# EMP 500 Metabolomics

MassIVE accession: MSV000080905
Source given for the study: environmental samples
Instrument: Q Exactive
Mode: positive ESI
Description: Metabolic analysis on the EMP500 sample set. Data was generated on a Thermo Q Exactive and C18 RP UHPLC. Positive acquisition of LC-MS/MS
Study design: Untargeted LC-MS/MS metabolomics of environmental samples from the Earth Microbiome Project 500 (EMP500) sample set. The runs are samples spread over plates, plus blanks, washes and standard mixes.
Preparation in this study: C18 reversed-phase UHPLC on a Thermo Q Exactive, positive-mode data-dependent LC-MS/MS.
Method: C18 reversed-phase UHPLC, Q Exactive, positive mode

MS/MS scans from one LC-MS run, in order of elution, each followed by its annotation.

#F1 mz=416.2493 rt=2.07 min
59.050 23 C3H7O+
73.029 4 C3H5O2+
87.044 85 C4H7O2+
89.060 100 C4H9O2+
103.075 9 C5H11O2+
117.055 71 C5H9O3+
131.070 31 C6H11O3+
133.086 58 C6H13O3+
147.102 5 C7H15O3+
161.081 10 C7H13O4+
163.096 4 C7H15O4+
175.096 17 C8H15O4+
177.112 20 C8H17O4+
200.014 3
202.107 6 C9H16NO4+
216.124 2
219.123 4 C10H19O5+
253.165 2
262.013 9
339.203 3
351.201 7 C16H31O8+ (loss of CH7NO2)
399.222 6 C17H35O10+ (loss of NH3)
What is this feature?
Ion C17H38NO10+, likely [M+NH4]+ of C17H34O10; structure open.
Structure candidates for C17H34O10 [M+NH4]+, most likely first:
COC(=O)COCCOCCOCCOCCOCCOCCOCCO: 21%
O=COCCOCCOCCOCCOCCOCCOCCOCCO (in silico): 10%
O=C(O)CCOCCOCCOCCOCCOCCOCCOCCO: 5%
not listed: 64%

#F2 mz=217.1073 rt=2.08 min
55.055 8 C4H7+
62.982 11
83.049 17 C5H7O+
83.086 2
85.065 3
89.023 3
89.060 15 C4H9O2+
101.060 16 C5H9O2+
111.044 65 C6H7O2+
127.076 5 C7H11O2+ (loss of C3H6O3)
129.055 24 C6H9O3+ (loss of C4H8O2)
147.065 2
155.070 100 C8H11O3+ (loss of C2H6O2)
156.074 4
173.081 100 C8H13O4+ (loss of C2H4O)
174.084 5
199.097 10 C10H15O4+ (loss of H2O)
217.107 75 C10H17O5+ (precursor)
Best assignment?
Composition C10H17O5+; not identified further.

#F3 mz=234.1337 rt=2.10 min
59.050 2
83.049 2
89.060 5 C4H9O2+
101.060 3
111.044 18 C6H7O2+
129.055 7 C6H9O3+
155.070 29 C8H11O3+ (loss of C2H9NO2)
173.081 49 C8H13O4+ (loss of C2H7NO)
199.097 5 C10H15O4+ (loss of H2O + NH3)
210.951 3
217.107 100 C10H17O5+ (loss of NH3)
218.111 7
Identity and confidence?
Composition C10H20NO5+; not identified further.

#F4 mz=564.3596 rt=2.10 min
87.044 11 C4H7O2+
89.060 100 C4H9O2+ (*CCOCCO)
107.070 3
131.070 4 C6H11O3+
133.086 62 C6H13O3+ (*CCOCCOCCO)
175.097 2 C8H15O4+
177.112 18 C8H17O4+ (*CCOCCOCCOCCO)
221.138 3 C10H21O5+ (*CCOCCOCCOCCOCCO)
547.333 4 C24H51O13+ (loss of NH3)
Annotation?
[M+NH4]+ of dodecaethylene glycol (C24H50O13); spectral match. OCCOCCOCCOCCOCCOCCOCCOCCOCCOCCOCCOCCO

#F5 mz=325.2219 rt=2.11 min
57.034 4 C3H5O+
59.050 100 C3H7O+
73.065 2
75.044 2
87.044 8 C4H7O2+
89.060 98 C4H9O2+
90.063 2
101.060 11 C5H9O2+
103.075 53 C5H11O2+
107.070 2
117.091 5 C6H13O2+
133.086 25 C6H13O3+
147.102 29 C7H15O3+
161.117 5 C8H17O3+
191.127 5 C9H19O4+
205.144 2
209.139 3
223.154 3
245.115 9
281.196 2
325.223 3 C15H33O7+ (precursor)
Identity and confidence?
Ion C15H33O7+, likely [M+H]+ of C15H32O7; structure open.
Structure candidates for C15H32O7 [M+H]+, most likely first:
OCCCOCCCOCCCOCCOCCOCCO (in silico): 6%
CCOCCOCCOCCOCCOCCOCCOC: 5%
COCCOCCCOCCOCCOCCOCCOC (in silico): 3%
not listed: 86%

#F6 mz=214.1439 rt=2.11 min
57.070 8 C4H9+
69.070 7 C5H9+
81.070 8 C6H9+
91.054 16 C7H7+
93.070 8 C7H9+
105.070 7 C8H9+
107.086 13 C8H11+
109.101 20 C8H13+
121.101 7 C9H13+ (loss of C2H7NO3)
123.117 9 C9H15+ (loss of C2H5NO3)
131.930 13
133.101 100 C10H13+ (loss of CH7NO3)
135.117 7 C10H15+ (loss of CH5NO3)
149.941 28
151.112 60 C10H15O+ (loss of CH5NO2)
152.143 6 C10H18N+ (loss of CH2O3)
161.096 23 C11H13O+ (loss of 2 H2O + NH3)
179.107 37 C11H15O2+ (loss of H2O + NH3)
196.133 21 C11H18NO2+ (loss of H2O)
197.117 17 C11H17O3+ (loss of NH3)
198.149 34
214.144 16 C11H20NO3+ (precursor)
What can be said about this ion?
Composition C11H20NO3+; not identified further.

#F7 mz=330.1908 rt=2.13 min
56.050 20 C3H6N+
60.045 6 C2H6NO+
74.060 6 C3H8NO+
81.070 14 C6H9+
83.049 4
86.060 6 C4H8NO+
98.060 7 C5H8NO+
100.076 69 C5H10NO+
116.071 31 C5H10NO2+
116.107 4
123.117 31 C9H15+
142.086 9 C7H12NO2+
151.039 3
180.139 3
181.123 10 C11H17O2+
189.091 3
198.149 100 C11H20NO2+
199.153 4
212.129 4
239.055 8
312.180 7 C16H26NO5+ (loss of H2O)
330.191 100 C16H28NO6+ (precursor)
What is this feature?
Composition C16H28NO6+; not identified further.

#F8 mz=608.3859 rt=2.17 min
73.065 3 C4H9O+
87.044 14 C4H7O2+
89.060 100 C4H9O2+
107.070 2
131.071 5
133.086 63 C6H13O3+
175.097 2
177.112 17 C8H17O4+
221.140 3 C10H21O5+
447.348 2
591.360 2
What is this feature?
C26H54O14, [M+NH4]+: HO-PEG13-OH or an isomer (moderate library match). OCCOCCOCCOCCOCCOCCOCCOCCOCCOCCOCCOCCOCCO

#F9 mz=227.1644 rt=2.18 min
69.034 8
71.049 24 C4H7O+
85.065 7 C5H9O+
93.070 11 C7H9+
95.086 10 C7H11+
97.065 8 C6H9O+
99.044 13 C5H7O2+
99.081 20
107.086 12 C8H11+
109.101 100 C8H13+
121.101 12 C9H13+
123.081 31 C8H11O+
123.117 7 C9H15+
127.075 12 C7H11O2+
127.112 32 C8H15O+
133.101 13 C10H13+ (loss of C3H10O3)
149.133 12 C11H17+ (loss of C2H6O3)
151.112 56 C10H15O+ (loss of C3H8O2)
169.123 13 C10H17O2+ (loss of C3H6O)
173.133 11 C13H17+ (loss of 3 H2O)
191.143 17 C13H19O+ (loss of 2 H2O)
209.154 28 C13H21O2+ (loss of H2O)
What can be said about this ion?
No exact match. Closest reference: 7-methylidene-10-oxo-4-propan-2-ylundec-5-enoic acid, C=C(C=CC(CCC(=O)O)C(C)C)CCC(C)=O ([M+H]+ 253.1798), shifted by -26.0157 (-C2H2). (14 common, 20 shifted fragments) Likely C13H22O3, observed as [M+H]+. The link is tentative.

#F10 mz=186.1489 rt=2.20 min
55.055 3
57.070 4 C4H9+
59.050 9 C3H7O+
67.055 11 C5H7+
71.049 8 C4H7O+
81.070 35 C6H9+
83.086 21 C6H11+
85.065 4
93.070 14 C7H9+ (loss of C3H11NO2)
95.086 4 C7H11+ (loss of C3H9NO2)
97.101 4
105.070 3
107.086 5 C8H11+ (loss of C2H9NO2)
109.101 7 C8H13+ (loss of C2H7NO2)
111.081 6 C7H11O+ (loss of C3H9NO)
123.117 100 C9H15+ (loss of CH5NO2)
124.120 5
133.101 35 C10H13+ (loss of 2 H2O + NH3)
141.127 5 C9H17O+ (loss of CH3NO)
151.112 10 C10H15O+ (loss of H2O + NH3)
169.122 8 C10H17O2+ (loss of NH3)
186.149 6 C10H20NO2+ (precursor)
Which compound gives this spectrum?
Composition C10H20NO2+; not identified further.

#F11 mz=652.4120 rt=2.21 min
87.044 15 C4H7O2+
89.060 100 C4H9O2+
107.070 2
117.091 2 C6H13O2+
131.070 4 C6H11O3+
133.086 62 C6H13O3+
175.097 3 C8H15O4+
177.112 16 C8H17O4+
221.138 2 C10H21O5+
447.348 2
Which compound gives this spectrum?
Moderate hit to HO-PEG14-OH, OCCOCCOCCOCCOCCOCCOCCOCCOCCOCCOCCOCCOCCOCCO; C28H58O15 as [M+NH4]+. The formula is firmer than the structure.

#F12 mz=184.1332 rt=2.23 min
55.055 11 C4H7+
57.070 10 C4H9+
67.055 11 C5H7+
69.070 35 C5H9+
79.054 16 C6H7+
81.070 34 C6H9+
83.049 11 C5H7O+
84.960 15
86.060 10 C4H8NO+ (loss of C6H10O)
93.070 39 C7H9+ (loss of C3H9NO2)
95.086 20 C7H11+ (loss of C3H7NO2)
97.065 17 C6H9O+ (loss of C4H9NO)
97.101 37 C7H13+ (loss of C3H5NO2)
100.076 15 C5H10NO+ (loss of C5H8O)
107.086 17 C8H11+ (loss of C2H7NO2)
111.117 12 C8H15+ (loss of C2H3NO2)
121.101 100 C9H13+ (loss of CH5NO2)
138.128 51 C9H16N+ (loss of CH2O2)
139.112 55 C9H15O+ (loss of CH3NO)
149.096 18 C10H13O+ (loss of H2O + NH3)
156.138 20 C9H18NO+ (loss of CO)
184.133 72 C10H18NO2+ (precursor)
Which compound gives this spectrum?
Composition C10H18NO2+; not identified further.

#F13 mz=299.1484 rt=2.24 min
55.055 5 C4H7+
57.034 7 C3H5O+
61.029 7 C2H5O2+
69.034 89 C4H5O+
71.050 6 C4H7O+
83.049 28 C5H7O+
85.029 22 C4H5O2+
87.044 9 C4H7O2+
89.060 19 C4H9O2+
99.044 7 C5H7O2+
103.039 8 C4H7O3+
107.086 51 C8H11+
111.044 24 C6H7O2+
119.086 6 C9H11+
129.055 42 C6H9O3+
131.107 6 C7H15O2+
133.086 7 C6H13O3+
135.080 100 C9H11O+
136.084 4
147.065 22 C6H11O4+
165.076 11 C6H13O5+
281.196 5
What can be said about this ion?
Ion C15H23O6+, likely [M+H]+ of C15H22O6; structure open.
Structure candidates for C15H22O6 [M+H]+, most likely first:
Cc1ccc(C2OCC(O)C(C(O)C(O)CO)O2)cc1C: 14%
Cc1ccc(C2OC(CO)C(O)C(C(O)CO)O2)cc1C: 11%
Cc1ccc(C2OCC(O)C(C(O)C(O)CO)O2)c(C)c1: 5%
not listed: 70%

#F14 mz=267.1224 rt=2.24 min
57.070 18 C4H9+
71.049 14 C4H7O+
99.044 20 C5H7O2+
109.028 28 C6H5O2+
111.081 10 C7H11O+
135.117 13 C10H15+
137.060 21 C8H9O2+
137.096 12 C9H13O+
160.112 14
161.096 11 C11H13O+
163.112 32 C11H15O+
165.055 54 C9H9O3+
165.091 41 C10H13O2+
179.107 25 C11H15O2+ (loss of C3H4O3)
189.091 29 C12H13O2+ (loss of C2H6O3)
193.050 18 C10H9O4+ (loss of C4H10O)
197.081 14 C10H13O4+ (loss of C4H6O)
203.107 12 C13H15O2+ (loss of CH2O2 + H2O)
207.102 22 C12H15O3+ (loss of C2H4O2)
221.118 57 C13H17O3+ (loss of CH2O2)
249.112 80 C14H17O4+ (loss of H2O)
267.122 100 C14H19O5+ (precursor)
Identity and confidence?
Composition C14H19O5+; not identified further.

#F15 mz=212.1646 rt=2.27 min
67.055 65 C5H7+
69.070 16 C5H9+
79.054 25 C6H7+
81.070 88 C6H9+
83.086 17 C6H11+
91.054 20 C7H7+
93.070 85 C7H9+
95.086 37 C7H11+
97.065 28 C6H9O+
99.080 11 C6H11O+
107.086 31 C8H11+
111.081 16 C7H11O+
117.070 22 C9H9+ (loss of C3H13NO2)
121.101 18 C9H13+ (loss of C3H9NO2)
131.086 22 C10H11+ (loss of C2H11NO2)
133.101 31 C10H13+ (loss of C2H9NO2)
135.117 52 C10H15+ (loss of C2H7NO2)
149.133 89 C11H17+ (loss of CH5NO2)
156.066 13
159.117 100 C12H15+ (loss of 2 H2O + NH3)
177.127 50 C12H17O+ (loss of H2O + NH3)
195.138 23 C12H19O2+ (loss of NH3)
Best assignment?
Composition C12H22NO2+; not identified further.

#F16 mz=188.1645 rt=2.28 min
55.055 9 C4H7+
57.034 8 C3H5O+
57.070 16 C4H9+
67.055 9 C5H7+
69.070 80 C5H9+
71.049 12 C4H7O+
79.054 7 C6H7+
81.070 20 C6H9+
83.086 25 C6H11+
86.060 8 C4H8NO+
93.070 24 C7H9+ (loss of C3H13NO2)
95.086 27 C7H11+ (loss of C3H11NO2)
97.065 34 C6H9O+ (loss of C4H13NO)
100.076 12 C5H10NO+ (loss of C5H12O)
107.086 34 C8H11+ (loss of C2H11NO2)
109.101 13 C8H13+ (loss of C2H9NO2)
111.081 14 C7H11O+ (loss of C3H11NO)
111.117 23 C8H15+ (loss of C2H7NO2)
114.092 9 C6H12NO+ (loss of C4H10O)
135.117 100 C10H15+ (loss of 2 H2O + NH3)
153.128 69 C10H17O+ (loss of H2O + NH3)
170.154 23 C10H20NO+ (loss of H2O)
Annotation?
Ion C10H22NO2+, likely [M+H]+ of C10H21NO2; structure open.

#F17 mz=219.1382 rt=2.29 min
121.065 4 C8H9O+ (loss of C6H10O)
135.044 4
135.080 3
149.060 3
149.096 4 C10H13O+ (loss of C4H6O)
163.075 16 C10H11O2+ (loss of C4H8)
164.083 25 C10H12O2+•
177.091 100 C11H13O2+ (loss of C3H6)
178.094 6
191.107 8 C12H15O2+ (loss of C2H4)
219.138 53 C14H19O2+ (precursor)
Annotation?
Composition C14H19O2+; not identified further.
Structure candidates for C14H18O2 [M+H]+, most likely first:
2,2,7,7-tetramethyl-3,6-dihydrofuro[3,2-g][1]benzofuran, CC1(C)Cc2ccc3c(c2O1)OC(C)(C)C3: 6%
3,8-dimethyl-2,3,4,7,8,9-hexahydropyrano[2,3-g]chromene, CC1COc2cc3c(cc2C1)OCC(C)C3: 5%
2,2-dimethyl-7-(2-methylprop-2-enoxy)-3H-1-benzofuran, C=C(C)COc1cccc2c1OC(C)(C)C2: 4%
not listed: 85%

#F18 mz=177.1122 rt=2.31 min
57.070 10 C4H9+
59.050 5 C3H7O+
75.044 10 C3H7O2+
103.039 100 C4H7O3+ (loss of C4H10O)
104.042 2
121.050 5 C4H9O4+ (loss of C4H8)
128.951 2
Annotation?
Composition C8H17O4+; not identified further. Class: Carboxylic acids and derivatives.

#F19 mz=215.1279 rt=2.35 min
55.055 24 C4H7+
57.070 24 C4H9+
69.070 81 C5H9+
73.065 8 C4H9O+
81.070 9 C6H9+
83.049 23 C5H7O+
83.086 7 C6H11+
95.085 11 C7H11+
101.060 88 C5H9O2+
109.101 5 C8H13+
111.044 100 C6H7O2+
119.086 5 C9H11+ (loss of C2H8O4)
123.080 7 C8H11O+ (loss of C3H8O3)
129.055 79 C6H9O3+ (loss of C5H10O)
133.101 7 C10H13+ (loss of CH6O4)
147.065 39 C6H11O4+ (loss of C5H8)
151.112 6 C10H15O+ (loss of CH2O2 + H2O)
161.133 7
179.107 13 C11H15O2+ (loss of 2 H2O)
197.117 12 C11H17O3+ (loss of H2O)
197.173 8
215.128 69 C11H19O4+ (precursor)
What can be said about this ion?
Composition C11H19O4+; not identified further.

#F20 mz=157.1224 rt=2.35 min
55.055 12 C4H7+
57.034 6 C3H5O+
57.070 100 C4H9+
67.055 4 C5H7+ (loss of C4H10O2)
69.070 43 C5H9+ (loss of C4H8O2)
74.931 19
79.054 3
81.070 14 C6H9+ (loss of C3H8O2)
83.049 4 C5H7O+ (loss of C4H10O)
83.086 4
93.070 14 C7H9+ (loss of C2H8O2)
95.086 11 C7H11+ (loss of C2H6O2)
97.008 8
97.065 10 C6H9O+ (loss of C3H8O)
97.101 17 C7H13+ (loss of C2H4O2)
106.992 8
111.117 8 C8H15+ (loss of CH2O2)
115.964 4
121.101 15 C9H13+ (loss of 2 H2O)
125.003 25
139.112 20 C9H15O+ (loss of H2O)
157.123 3 C9H17O2+ (precursor)
What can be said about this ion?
Ion C9H17O2+, likely [M+H]+ of C9H16O2; structure open.
